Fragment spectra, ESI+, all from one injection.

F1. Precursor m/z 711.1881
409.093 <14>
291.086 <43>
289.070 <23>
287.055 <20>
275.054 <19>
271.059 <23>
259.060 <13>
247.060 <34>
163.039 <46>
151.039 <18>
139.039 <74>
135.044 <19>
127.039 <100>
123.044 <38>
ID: C35H35O16+; most likely C35H34O16 as [M+H]+. No structure assigned. Class: Flavonoids. Estimated probability 0.98. RT 1.6 min.
Possible structures for C35H34O16 [M+H]+ (probability): Oc1cc(O)c2c(c1)OC(c1ccc(O)c(O)c1)C(OC1OCC(O)C(O)C1O)C2c1c(O)cc(O)c2c1OC(c1ccc(O)c(O)c1)C(O)C2 (in silico): 16% | Oc1cc(O)c2c(c1)OC(c1ccc(O)c(O)c1)C(O)C2c1c(OC2OCC(O)C(O)C2O)cc(O)c2c1OC(c1ccc(O)c(O)c1)C(O)C2: 6% | other: 78%
Peak assignments: 123.044 C7H7O2+ | 127.039 C6H7O3+ | 135.044 C8H7O2+ | 139.039 C7H7O3+ | 151.039 C8H7O3+ | 163.039 C9H7O3+ | 247.060 C13H11O5+ | 259.060 C14H11O5+ | 271.059 C15H11O5+ | 275.054 C14H11O6+ | 287.055 C15H11O6+ | 289.070 C15H13O6+ | 291.086 C15H15O6+ | 409.093 C22H17O8+

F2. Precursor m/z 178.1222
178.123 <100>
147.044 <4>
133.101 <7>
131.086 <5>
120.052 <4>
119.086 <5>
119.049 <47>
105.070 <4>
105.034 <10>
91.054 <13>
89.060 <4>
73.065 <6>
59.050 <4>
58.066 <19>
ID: The ion is C11H16NO+. Estimated probability 1.00. RT 1.5 min.
Possible structures for C11H16NO [M]+ (probability): (2-formylphenyl)methyl-trimethylazanium, C[N+](C)(C)Cc1ccccc1C=O: 16% | trimethyl(phenacyl)azanium, C[N+](C)(C)CC(=O)c1ccccc1: 9% | (3-formylphenyl)methyl-trimethylazanium, C[N+](C)(C)Cc1cccc(C=O)c1: 6% | other: 69%
Peak assignments: 58.066 C3H8N+ | 59.050 C3H7O+ | 73.065 C4H9O+ | 91.054 C7H7+ loss of C4H9NO | 105.034 C7H5O+ loss of C4H11N | 105.070 C8H9+ loss of C3H7NO | 119.049 C8H7O+ loss of C3H9N | 119.086 C9H11+ loss of C2H5NO | 131.086 C10H11+ loss of CH5NO | 133.101 C10H13+ loss of CH3NO | 178.123 C11H16NO+ (precursor)

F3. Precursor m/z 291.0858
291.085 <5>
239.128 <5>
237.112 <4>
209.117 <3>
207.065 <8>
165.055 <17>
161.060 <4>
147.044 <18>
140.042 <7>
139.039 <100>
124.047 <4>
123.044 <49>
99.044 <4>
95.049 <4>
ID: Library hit: epicatechin; C15H14O6; [M+H]+; Oc1cc(O)c2c(c1)OC(c1ccc(O)c(O)c1)C(O)C2. Could also be 3`,4,4`,5,7-Pentahydroxyflavan (Oc1cc(O)c2c(c1)OC(c1ccc(O)c(O)c1)CC2O). RT 1.6 min.
Peak assignments: 95.049 C6H7O+ | 123.044 C7H7O2+ | 139.039 C7H7O3+ | 147.044 C9H7O2+ | 161.060 C10H9O2+ | 165.055 C9H9O3+ | 207.065 C11H11O4+ loss of C4H4O2 | 291.085 C15H15O6+ (precursor)

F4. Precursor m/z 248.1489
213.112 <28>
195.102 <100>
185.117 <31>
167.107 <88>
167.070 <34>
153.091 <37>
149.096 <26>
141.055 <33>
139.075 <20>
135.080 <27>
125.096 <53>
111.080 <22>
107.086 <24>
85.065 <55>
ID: C11H22NO5+; most likely C11H18O5 as [M+NH4]+. No structure assigned. Estimated probability 0.99. RT 1.4 min.
Peak assignments: 85.065 C5H9O+ | 107.086 C8H11+ | 111.080 C7H11O+ | 135.080 C9H11O+ | 139.075 C8H11O2+ | 149.096 C10H13O+ loss of CH9NO4 | 153.091 C9H13O2+ loss of C2H9NO3 | 167.070 C9H11O3+ loss of C2H11NO2 | 167.107 C10H15O2+ loss of CH7NO3 | 185.117 C10H17O3+ loss of CH5NO2 | 195.102 C11H15O3+ loss of 2 H2O + NH3 | 213.112 C11H17O4+ loss of H2O + NH3

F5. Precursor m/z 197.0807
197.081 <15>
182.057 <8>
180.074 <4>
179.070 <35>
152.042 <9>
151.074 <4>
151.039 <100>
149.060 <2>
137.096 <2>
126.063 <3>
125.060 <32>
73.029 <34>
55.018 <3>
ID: The ion is C10H13O4+. Class: Organooxygen compounds. Estimated probability 1.00. RT 1.7 min.
Peak assignments: 73.029 C3H5O2+ | 125.060 C7H9O2+ loss of C3H4O2 | 151.039 C8H7O3+ loss of C2H6O | 151.074 C9H11O2+ loss of CH2O2 | 179.070 C10H11O3+ loss of H2O | 197.081 C10H13O4+ (precursor)

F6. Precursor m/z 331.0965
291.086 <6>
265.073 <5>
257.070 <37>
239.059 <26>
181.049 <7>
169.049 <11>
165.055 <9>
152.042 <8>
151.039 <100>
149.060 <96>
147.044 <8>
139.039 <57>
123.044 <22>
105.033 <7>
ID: Not annotated. RT 1.5 min.

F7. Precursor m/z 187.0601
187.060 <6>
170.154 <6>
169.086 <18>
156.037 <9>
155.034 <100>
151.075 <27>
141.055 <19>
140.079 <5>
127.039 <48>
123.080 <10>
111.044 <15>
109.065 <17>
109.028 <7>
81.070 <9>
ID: C8H11O5+; most likely C8H10O5 as [M+H]+. No structure assigned. Estimated probability 0.95. RT 1.6 min.
Possible structures for C8H10O5 [M+H]+ (probability): 5,6-dimethoxybenzene-1,2,4-triol, COc1c(O)cc(O)c(O)c1OC: 8% | 3,6-dimethoxybenzene-1,2,4-triol, COc1cc(O)c(OC)c(O)c1O (in silico): 7% | 2,4-dimethoxybenzene-1,3,5-triol, COc1c(O)cc(O)c(OC)c1O: 4% | 4R-Talactone B, COC(=O)CC1=C(O)C(=O)OC1C: 4% | other: 77%
Peak assignments: 81.070 C6H9+ | 109.028 C6H5O2+ loss of C2H6O3 | 109.065 C7H9O+ loss of CH2O4 | 111.044 C6H7O2+ loss of C2H4O3 | 127.039 C6H7O3+ loss of C2H4O2 | 141.055 C7H9O3+ loss of CH2O2 | 155.034 C7H7O4+ loss of CH4O | 187.060 C8H11O5+ (precursor)

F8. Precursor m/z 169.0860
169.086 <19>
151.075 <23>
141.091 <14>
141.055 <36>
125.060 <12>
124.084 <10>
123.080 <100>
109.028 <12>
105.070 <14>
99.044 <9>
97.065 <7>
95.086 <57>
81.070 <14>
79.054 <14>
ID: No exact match. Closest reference: Terrein, CCCC1CC(=O)C(=O)C1=O ([M+H]+ 155.0703), shifted by +14.0157 (+CH2). Formula C9H12O3, [M+H]+. Treat the relationship as a lead only. RT 1.7 min.
Peak assignments: 79.054 C6H7+ loss of C3H6O3 | 81.070 C6H9+ loss of C3H4O3 | 95.086 C7H11+ loss of C2H2O3 | 97.065 C6H9O+ loss of C3H4O2 | 99.044 C5H7O2+ loss of C4H6O | 105.070 C8H9+ loss of CH2O2 + H2O | 109.028 C6H5O2+ loss of C3H8O | 125.060 C7H9O2+ loss of C2H4O | 141.091 C8H13O2+ loss of CO | 151.075 C9H11O2+ loss of H2O | 169.086 C9H13O3+ (precursor)

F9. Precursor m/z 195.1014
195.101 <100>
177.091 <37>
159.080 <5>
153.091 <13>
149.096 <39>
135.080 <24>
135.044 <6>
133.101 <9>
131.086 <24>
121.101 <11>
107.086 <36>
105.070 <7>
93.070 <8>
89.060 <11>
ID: The ion is C11H15O3+. Estimated probability 1.00. Co-elutes with F4, which gives this ion as a fragment: possibly formed in the source. RT 1.4 min.
Peak assignments: 93.070 C7H9+ | 105.070 C8H9+ loss of C3H6O3 | 107.086 C8H11+ loss of C3H4O3 | 131.086 C10H11+ loss of CH2O2 + H2O | 133.101 C10H13+ loss of CH2O3 | 135.044 C8H7O2+ loss of C3H8O | 135.080 C9H11O+ loss of C2H4O2 | 149.096 C10H13O+ loss of CH2O2 | 153.091 C9H13O2+ loss of C2H2O | 159.080 C11H11O+ loss of 2 H2O | 177.091 C11H13O2+ loss of H2O | 195.101 C11H15O3+ (precursor)

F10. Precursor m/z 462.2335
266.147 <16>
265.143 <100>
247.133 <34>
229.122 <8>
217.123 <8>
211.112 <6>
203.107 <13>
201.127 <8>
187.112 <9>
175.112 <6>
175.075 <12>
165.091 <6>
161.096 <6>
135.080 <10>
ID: C21H36NO10+; most likely C21H32O10 as [M+NH4]+. No structure assigned. Class: Prenol lipids. Estimated probability 0.99. RT 1.5 min.
Possible structures for C21H32O10 [M+NH4]+ (probability): dihydrophaseic acid 4-O-glucoside, CC(C=CC1(O)C2(C)COC1(C)CC(OC1OC(CO)C(O)C(O)C1O)C2)=CC(=O)O: 28% | CC1C2(OC3OC(CO)C(O)C(O)C3O)CC34CC(=O)OC3(CC(O)C4C)C1(C)CO2: 5% | other: 67%
Peak assignments: 135.080 C9H11O+ | 161.096 C11H13O+ | 165.091 C10H13O2+ | 175.075 C11H11O2+ | 175.112 C12H15O+ | 187.112 C13H15O+ | 201.127 C14H17O+ | 203.107 C13H15O2+ | 211.112 C15H15O+ | 217.123 C14H17O2+ | 229.122 C15H17O2+ | 247.133 C15H19O3+ | 265.143 C15H21O4+

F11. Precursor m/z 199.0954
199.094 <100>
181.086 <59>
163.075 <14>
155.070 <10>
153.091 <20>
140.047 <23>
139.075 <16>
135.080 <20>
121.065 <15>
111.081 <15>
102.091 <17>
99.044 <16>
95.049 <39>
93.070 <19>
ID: No confident match or formula. RT 1.4 min.

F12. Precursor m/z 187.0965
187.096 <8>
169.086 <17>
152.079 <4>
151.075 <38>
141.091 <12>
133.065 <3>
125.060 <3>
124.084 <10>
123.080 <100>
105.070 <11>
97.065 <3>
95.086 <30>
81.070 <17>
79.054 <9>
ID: The ion is C9H15O4+. Estimated probability 1.00. RT 1.7 min.
Peak assignments: 79.054 C6H7+ | 81.070 C6H9+ | 95.086 C7H11+ loss of C2H4O4 | 105.070 C8H9+ loss of CH6O4 | 141.091 C8H13O2+ loss of CH2O2 | 151.075 C9H11O2+ loss of 2 H2O | 169.086 C9H13O3+ loss of H2O | 187.096 C9H15O4+ (precursor)

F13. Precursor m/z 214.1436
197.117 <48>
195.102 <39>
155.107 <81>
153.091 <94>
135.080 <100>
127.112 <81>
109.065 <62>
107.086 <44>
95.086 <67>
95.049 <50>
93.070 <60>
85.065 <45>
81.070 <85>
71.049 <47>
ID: C11H20NO3+; most likely C11H16O3 as [M+NH4]+. No structure assigned. Estimated probability 0.96. RT 1.6 min.
Peak assignments: 71.049 C4H7O+ | 81.070 C6H9+ | 85.065 C5H9O+ | 93.070 C7H9+ | 95.049 C6H7O+ | 95.086 C7H11+ | 107.086 C8H11+ | 109.065 C7H9O+ | 127.112 C8H15O+ loss of C3H5NO2 | 135.080 C9H11O+ loss of C2H9NO2 | 153.091 C9H13O2+ loss of C2H7NO | 155.107 C9H15O2+ loss of C2H5NO | 197.117 C11H17O3+ loss of NH3

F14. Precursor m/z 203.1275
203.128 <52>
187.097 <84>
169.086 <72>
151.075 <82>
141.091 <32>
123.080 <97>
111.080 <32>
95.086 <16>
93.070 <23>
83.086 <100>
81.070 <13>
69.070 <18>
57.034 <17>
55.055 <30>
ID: The ion is C10H19O4+. Estimated probability 0.98. RT 1.7 min.
Peak assignments: 55.055 C4H7+ | 57.034 C3H5O+ | 69.070 C5H9+ | 81.070 C6H9+ | 83.086 C6H11+ | 93.070 C7H9+ | 95.086 C7H11+ | 111.080 C7H11O+ loss of C3H8O3 | 141.091 C8H13O2+ loss of C2H6O2 | 151.075 C9H11O2+ loss of CH8O2 | 169.086 C9H13O3+ loss of CH6O | 187.097 C9H15O4+ loss of CH4 | 203.128 C10H19O4+ (precursor)

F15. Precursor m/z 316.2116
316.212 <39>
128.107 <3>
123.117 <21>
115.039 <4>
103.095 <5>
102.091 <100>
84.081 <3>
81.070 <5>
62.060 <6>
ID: C16H30NO5+; most likely C16H29NO5 as [M+H]+. No structure assigned. Class: Fatty Acyls. Estimated probability 0.91. RT 1.7 min.
Possible structures for C16H29NO5 [M+H]+ (probability): COC(=O)CCC(=O)OCCN1C(C)(C)CC(O)CC1(C)C: 11% | CC1(C)CC(OC(=O)CCCC(=O)O)CC(C)(C)N1CCO (in silico): 3% | COC(=O)CCC(=O)OC1CC(C)(C)N(CCO)C(C)(C)C1 (in silico): 3% | other: 83%
Peak assignments: 62.060 C2H8NO+ | 81.070 C6H9+ | 102.091 C5H12NO+ | 115.039 C5H7O3+ | 123.117 C9H15+ | 316.212 C16H30NO5+ (precursor)

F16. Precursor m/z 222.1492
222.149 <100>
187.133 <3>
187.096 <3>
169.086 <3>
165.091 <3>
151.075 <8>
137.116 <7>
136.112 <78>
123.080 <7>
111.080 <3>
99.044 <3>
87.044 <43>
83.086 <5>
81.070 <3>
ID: The ion is C13H20NO2+. Estimated probability 1.00. RT 1.7 min.
Peak assignments: 83.086 C6H11+ | 87.044 C4H7O2+ | 99.044 C5H7O2+ | 136.112 C9H14N+ loss of C4H6O2 | 151.075 C9H11O2+ loss of C4H9N | 165.091 C10H13O2+ loss of C3H7N | 222.149 C13H20NO2+ (precursor)

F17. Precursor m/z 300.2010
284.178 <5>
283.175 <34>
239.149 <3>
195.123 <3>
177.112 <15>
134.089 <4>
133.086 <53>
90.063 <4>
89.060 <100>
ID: Hexaethylene glycol, OCCOCCOCCOCCOCCOCCO; C12H26O7, [M+NH4]+. No standard was run. Class: Organooxygen compounds. Estimated probability 0.94. RT 1.6 min.
Possible structures for C12H26O7 [M+NH4]+ (probability): Hexaethylene glycol, OCCOCCOCCOCCOCCOCCO: 94% | other: 6%
Peak assignments: 89.060 C4H9O2+ from *CCOCCO | 133.086 C6H13O3+ from *CCOCCOCCO | 283.175 C12H27O7+ loss of NH3

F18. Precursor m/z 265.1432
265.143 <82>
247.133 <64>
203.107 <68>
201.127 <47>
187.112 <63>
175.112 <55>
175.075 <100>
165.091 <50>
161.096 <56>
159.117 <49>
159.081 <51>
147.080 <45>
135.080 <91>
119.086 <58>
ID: The ion is C15H21O4+. Estimated probability 1.00. RT 1.5 min.
Peak assignments: 119.086 C9H11+ | 135.080 C9H11O+ | 147.080 C10H11O+ | 159.081 C11H11O+ | 159.117 C12H15+ | 161.096 C11H13O+ | 165.091 C10H13O2+ | 175.075 C11H11O2+ loss of C4H10O2 | 175.112 C12H15O+ loss of C3H6O3 | 187.112 C13H15O+ loss of C2H6O3 | 201.127 C14H17O+ loss of CH2O2 + H2O | 203.107 C13H15O2+ loss of C2H6O2 | 247.133 C15H19O3+ loss of H2O | 265.143 C15H21O4+ (precursor)

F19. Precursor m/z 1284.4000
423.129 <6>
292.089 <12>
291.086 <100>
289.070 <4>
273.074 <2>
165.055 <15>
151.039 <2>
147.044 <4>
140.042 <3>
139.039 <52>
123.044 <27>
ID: No confident match or formula. RT 1.5 min.

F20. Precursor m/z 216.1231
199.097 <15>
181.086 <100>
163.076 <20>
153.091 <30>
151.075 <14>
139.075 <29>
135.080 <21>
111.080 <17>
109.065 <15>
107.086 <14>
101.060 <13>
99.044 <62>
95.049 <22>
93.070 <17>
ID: The ion is C10H18NO4+. Estimated probability 1.00. RT 1.4 min.
Peak assignments: 93.070 C7H9+ | 95.049 C6H7O+ | 99.044 C5H7O2+ | 101.060 C5H9O2+ | 107.086 C8H11+ | 109.065 C7H9O+ | 111.080 C7H11O+ | 135.080 C9H11O+ loss of CH7NO3 | 139.075 C8H11O2+ loss of C2H7NO2 | 151.075 C9H11O2+ loss of CH7NO2 | 153.091 C9H13O2+ loss of CH5NO2 | 163.076 C10H11O2+ loss of 2 H2O + NH3 | 181.086 C10H13O3+ loss of H2O + NH3 | 199.097 C10H15O4+ loss of NH3

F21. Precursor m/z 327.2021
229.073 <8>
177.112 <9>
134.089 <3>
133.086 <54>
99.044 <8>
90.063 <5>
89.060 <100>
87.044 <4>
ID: heptaethylene glycol, OCCOCCOCCOCCOCCOCCOCCO; C14H30O8, [M+H]+. No standard was run. Class: Organooxygen compounds. Estimated probability 0.94. RT 1.7 min.
Possible structures for C14H30O8 [M+H]+ (probability): heptaethylene glycol, OCCOCCOCCOCCOCCOCCOCCO: 94% | other: 6%
Peak assignments: 89.060 C4H9O2+ from *CCOCCO | 99.044 C5H7O2+ | 133.086 C6H13O3+ from *CCOCCOCCO | 177.112 C8H17O4+ from *CCOCCOCCOCCO

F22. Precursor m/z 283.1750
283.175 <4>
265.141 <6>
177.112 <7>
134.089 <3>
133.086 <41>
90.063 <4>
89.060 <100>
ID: C12H26O7, seen as [M+H]+. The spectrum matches Hexaethylene glycol, OCCOCCOCCOCCOCCOCCO (MSI level 2). Stereochemistry is not determined. Class: Organic oxygen compounds / Organooxygen compounds. May be an in-source fragment of F17. RT 1.6 min.
Peak assignments: 89.060 C4H9O2+ from *CCOCCO | 133.086 C6H13O3+ from *CCOCCOCCO | 177.112 C8H17O4+ from *CCOCCOCCOCCO | 283.175 C12H27O7+ (precursor)

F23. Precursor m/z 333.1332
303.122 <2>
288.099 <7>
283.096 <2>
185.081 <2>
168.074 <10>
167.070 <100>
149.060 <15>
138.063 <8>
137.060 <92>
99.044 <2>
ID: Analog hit: Epiafzelechin Trimethyl Ether | COc1ccc(C2Oc3cc(OC)cc(OC)c3CC2O)cc1 | [M+H]+ | delta +15.9949 | +O. That gives C18H20O6 ([M+H]+). Treat the relationship as a lead only. RT 1.7 min.
Peak assignments: 137.060 C8H9O2+ | 167.070 C9H11O3+

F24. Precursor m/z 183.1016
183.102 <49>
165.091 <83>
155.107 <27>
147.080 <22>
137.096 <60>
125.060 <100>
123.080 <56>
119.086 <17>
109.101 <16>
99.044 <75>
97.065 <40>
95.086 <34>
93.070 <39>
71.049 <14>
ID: The ion is C10H15O3+. Estimated probability 1.00. RT 1.5 min.
Peak assignments: 71.049 C4H7O+ | 93.070 C7H9+ loss of C3H6O3 | 95.086 C7H11+ loss of C3H4O3 | 97.065 C6H9O+ loss of C4H6O2 | 99.044 C5H7O2+ loss of C5H8O | 109.101 C8H13+ loss of C2H2O3 | 119.086 C9H11+ loss of CH2O2 + H2O | 125.060 C7H9O2+ loss of C3H6O | 137.096 C9H13O+ loss of CH2O2 | 147.080 C10H11O+ loss of 2 H2O | 155.107 C9H15O2+ loss of CO | 165.091 C10H13O2+ loss of H2O | 183.102 C10H15O3+ (precursor)

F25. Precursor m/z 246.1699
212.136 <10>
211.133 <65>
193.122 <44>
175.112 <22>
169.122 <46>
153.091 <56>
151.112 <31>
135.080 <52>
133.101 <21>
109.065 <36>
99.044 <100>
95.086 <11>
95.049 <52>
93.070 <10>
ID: C12H24NO4+; most likely C12H20O4 as [M+NH4]+. No structure assigned. Estimated probability 0.96. RT 1.8 min.
Peak assignments: 93.070 C7H9+ | 95.049 C6H7O+ | 95.086 C7H11+ | 99.044 C5H7O2+ | 109.065 C7H9O+ | 133.101 C10H13+ | 135.080 C9H11O+ | 151.112 C10H15O+ loss of C2H9NO3 | 153.091 C9H13O2+ loss of C3H11NO2 | 169.122 C10H17O2+ loss of C2H7NO2 | 175.112 C12H15O+ loss of H9NO3 | 193.122 C12H17O2+ loss of 2 H2O + NH3 | 211.133 C12H19O3+ loss of H2O + NH3

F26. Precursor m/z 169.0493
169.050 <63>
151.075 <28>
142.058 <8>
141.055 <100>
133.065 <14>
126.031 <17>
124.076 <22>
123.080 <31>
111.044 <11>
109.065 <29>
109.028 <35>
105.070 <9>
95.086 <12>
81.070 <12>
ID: C8H9O4+; most likely C8H8O4 as [M+H]+. No structure assigned. Estimated probability 0.95. RT 1.4 min.
Possible structures for C8H8O4 [M+H]+ (probability): 2,6-Dimethoxyquinone, COC1=CC(=O)C=C(OC)C1=O: 18% | 2,5-Dimethoxy-1,4-benzoquinone, COC1=CC(=O)C(OC)=CC1=O: 14% | 4,5-dimethoxycyclohexa-3,5-diene-1,2-dione, COC1=CC(=O)C(=O)C=C1OC: 5% | 3,5-dimethoxycyclohexa-3,5-diene-1,2-dione, COC1=CC(=O)C(=O)C(OC)=C1: 4% | other: 59%
Peak assignments: 81.070 C6H9+ loss of C2O4 | 109.028 C6H5O2+ loss of C2H4O2 | 111.044 C6H7O2+ loss of C2H2O2 | 126.031 C6H6O3+• | 141.055 C7H9O3+ loss of CO | 169.050 C8H9O4+ (precursor)

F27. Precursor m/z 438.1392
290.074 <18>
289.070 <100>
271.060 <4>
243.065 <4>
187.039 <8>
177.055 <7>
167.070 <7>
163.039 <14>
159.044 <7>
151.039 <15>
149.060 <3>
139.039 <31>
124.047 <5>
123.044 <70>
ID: C20H24NO10+; most likely C20H20O10 as [M+NH4]+. No structure assigned. Estimated probability 0.99. RT 1.5 min.
Peak assignments: 123.044 C7H7O2+ | 139.039 C7H7O3+ | 151.039 C8H7O3+ | 159.044 C10H7O2+ | 163.039 C9H7O3+ | 167.070 C9H11O3+ | 177.055 C10H9O3+ | 187.039 C11H7O3+ | 289.070 C15H13O6+

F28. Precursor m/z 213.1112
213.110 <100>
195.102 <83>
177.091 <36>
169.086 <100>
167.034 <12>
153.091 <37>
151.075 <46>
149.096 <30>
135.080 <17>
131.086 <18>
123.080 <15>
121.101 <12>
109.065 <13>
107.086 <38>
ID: Unknown. RT 1.4 min.

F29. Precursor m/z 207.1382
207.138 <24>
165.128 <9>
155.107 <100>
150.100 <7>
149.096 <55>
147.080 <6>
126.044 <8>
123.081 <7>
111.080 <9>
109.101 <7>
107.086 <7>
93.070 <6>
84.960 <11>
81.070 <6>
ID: C13H19O2+; most likely C13H18O2 as [M+H]+. No structure assigned. Estimated probability 0.92. RT 1.4 min.
Peak assignments: 81.070 C6H9+ | 93.070 C7H9+ | 107.086 C8H11+ | 109.101 C8H13+ loss of C5H6O2 | 111.080 C7H11O+ loss of C6H8O | 147.080 C10H11O+ loss of C3H8O | 149.096 C10H13O+ loss of C3H6O | 155.107 C9H15O2+ loss of C4H4 | 165.128 C11H17O+ loss of C2H2O | 207.138 C13H19O2+ (precursor)

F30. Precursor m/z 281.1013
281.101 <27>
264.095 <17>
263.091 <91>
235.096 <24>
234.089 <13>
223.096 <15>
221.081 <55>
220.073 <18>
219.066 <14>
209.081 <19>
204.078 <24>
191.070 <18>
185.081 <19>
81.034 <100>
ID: The ion is C14H17O6+. Estimated probability 0.99. RT 1.7 min.
Peak assignments: 81.034 C5H5O+ | 185.081 C9H13O4+ loss of C5H4O2 | 191.070 C11H11O3+ loss of C3H6O3 | 204.078 C12H12O3+• | 209.081 C11H13O4+ loss of C3H4O2 | 219.066 C12H11O4+ loss of C2H6O2 | 220.073 C12H12O4+• | 221.081 C12H13O4+ loss of C2H4O2 | 223.096 C12H15O4+ loss of C2H2O2 | 234.089 C13H14O4+• | 235.096 C13H15O4+ loss of CH2O2 | 263.091 C14H15O5+ loss of H2O | 281.101 C14H17O6+ (precursor)

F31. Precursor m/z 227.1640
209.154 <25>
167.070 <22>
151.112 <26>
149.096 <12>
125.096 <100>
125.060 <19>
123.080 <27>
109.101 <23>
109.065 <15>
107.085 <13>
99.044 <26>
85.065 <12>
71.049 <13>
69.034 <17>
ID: The ion is C13H23O3+. Estimated probability 1.00. RT 1.6 min.
Peak assignments: 69.034 C4H5O+ | 71.049 C4H7O+ | 85.065 C5H9O+ | 99.044 C5H7O2+ | 107.085 C8H11+ | 109.065 C7H9O+ | 109.101 C8H13+ | 125.060 C7H9O2+ | 149.096 C10H13O+ loss of C3H10O2 | 151.112 C10H15O+ loss of C3H8O2 | 209.154 C13H21O2+ loss of H2O

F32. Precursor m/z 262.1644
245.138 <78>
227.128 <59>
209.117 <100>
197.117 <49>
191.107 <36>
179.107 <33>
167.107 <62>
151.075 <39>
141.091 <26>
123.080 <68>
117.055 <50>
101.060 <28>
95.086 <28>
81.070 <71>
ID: C12H24NO5+; most likely C12H20O5 as [M+NH4]+. No structure assigned. Estimated probability 0.98. RT 1.7 min.
Peak assignments: 81.070 C6H9+ | 95.086 C7H11+ | 101.060 C5H9O2+ | 117.055 C5H9O3+ | 141.091 C8H13O2+ | 151.075 C9H11O2+ | 167.107 C10H15O2+ loss of C2H9NO3 | 179.107 C11H15O2+ loss of CH9NO3 | 191.107 C12H15O2+ loss of H9NO3 | 197.117 C11H17O3+ loss of CH7NO2 | 209.117 C12H17O3+ loss of 2 H2O + NH3 | 227.128 C12H19O4+ loss of H2O + NH3 | 245.138 C12H21O5+ loss of NH3

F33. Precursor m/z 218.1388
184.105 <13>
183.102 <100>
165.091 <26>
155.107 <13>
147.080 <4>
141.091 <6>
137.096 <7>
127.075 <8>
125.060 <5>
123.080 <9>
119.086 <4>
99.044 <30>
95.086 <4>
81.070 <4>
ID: C10H20NO4+; most likely C10H16O4 as [M+NH4]+. No structure assigned. Estimated probability 0.99. RT 1.6 min.
Possible structures for C10H16O4 [M+NH4]+ (probability): 6,9-dioxo-decanoic acid, CC(=O)CCC(=O)CCCCC(=O)O: 18% | other: 82%
Peak assignments: 81.070 C6H9+ | 95.086 C7H11+ | 99.044 C5H7O2+ | 119.086 C9H11+ loss of CH9NO4 | 125.060 C7H9O2+ loss of C3H11NO2 | 127.075 C7H11O2+ loss of C3H9NO2 | 137.096 C9H13O+ loss of CH7NO3 | 141.091 C8H13O2+ loss of C2H7NO2 | 155.107 C9H15O2+ loss of CH5NO2 | 165.091 C10H13O2+ loss of 2 H2O + NH3 | 183.102 C10H15O3+ loss of H2O + NH3

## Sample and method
Species: Homo sapiens
MS platform: Q Exactive
Sample metadata: extract: ethanol-water (9:1); method: C18 reverse phase, positive ESI, Q Exactive; time: day 1; material: arm skin swab
Tags: SEED, untargeted metabolomics, fecal
MassIVE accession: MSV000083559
